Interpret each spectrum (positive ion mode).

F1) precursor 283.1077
89.0603:72 / 96.0449:102 "C5H6NO+" / 118.0655:31 / 133.0862:21 / 144.0811:82 "C10H10N+" / 146.0602:526 "C9H8NO+" / 151.1232:45 / 170.0603:27 / 188.0707:1000 "C11H10NO2+" / 189.0743:27
Result: The ion is C16H15N2O3+. (p = 0.94). RT = 9.6 min.
Possible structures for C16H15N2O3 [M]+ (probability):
  O=C(O)C(Cc1c[nH]c2ccccc12)[n+]1cccc(O)c1 (in silico): 23%
  not listed: 77%

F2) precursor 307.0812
81.0343:209 "C5H5O+" / 173.0602:176 "C11H9O2+" / 185.0603:195 "C12H9O2+" / 189.0542:237 / 197.0603:179 "C13H9O2+" / 201.0551:533 "C12H9O3+" / 207.0770:303 / 215.0707:370 "C13H11O3+" / 217.0500:306 "C12H9O4+" / 225.0549:180 "C14H9O3+" / 229.0499:1000 "C13H9O4+" / 243.0656:513 "C14H11O4+" / 259.0607:316 "C14H11O5+" / 271.0607:309 "C15H11O5+"
Result: The ion is C15H15O7+. (p = 0.98). RT = 9.6 min

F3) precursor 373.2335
82.0658:788 "C5H8N+" / 84.0814:1000 "C5H10N+" / 86.0971:45 "C5H12N+" / 98.0606:56 "C5H8NO+" / 130.0865:335 "C6H12NO2+" / 208.1337:126 "C12H18NO2+" / 210.1492:47 "C12H20NO2+" / 228.1598:68 "C12H22NO3+" / 240.1599:44 "C13H22NO3+" / 291.2072:326 "C17H27N2O2+" / 309.2177:718 "C17H29N2O3+" / 327.2282:53 "C17H31N2O4+" / 337.2133:47 "C18H29N2O4+" / 355.2233:747 "C18H31N2O5+"
Result: Ion C18H33N2O6+, likely [M+H]+ of C18H32N2O6; structure open. (p = 0.94). RT = 9.6 min

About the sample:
Source: Mus musculus
Instrument: Q-Exactive
Study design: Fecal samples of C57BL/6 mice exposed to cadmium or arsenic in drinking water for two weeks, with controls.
Run details: material: feces; time: 2 weeks exposure; method: nanoLC Q-Exactive positive DDA; medium: drinking water; strain: C57BL/6
Title: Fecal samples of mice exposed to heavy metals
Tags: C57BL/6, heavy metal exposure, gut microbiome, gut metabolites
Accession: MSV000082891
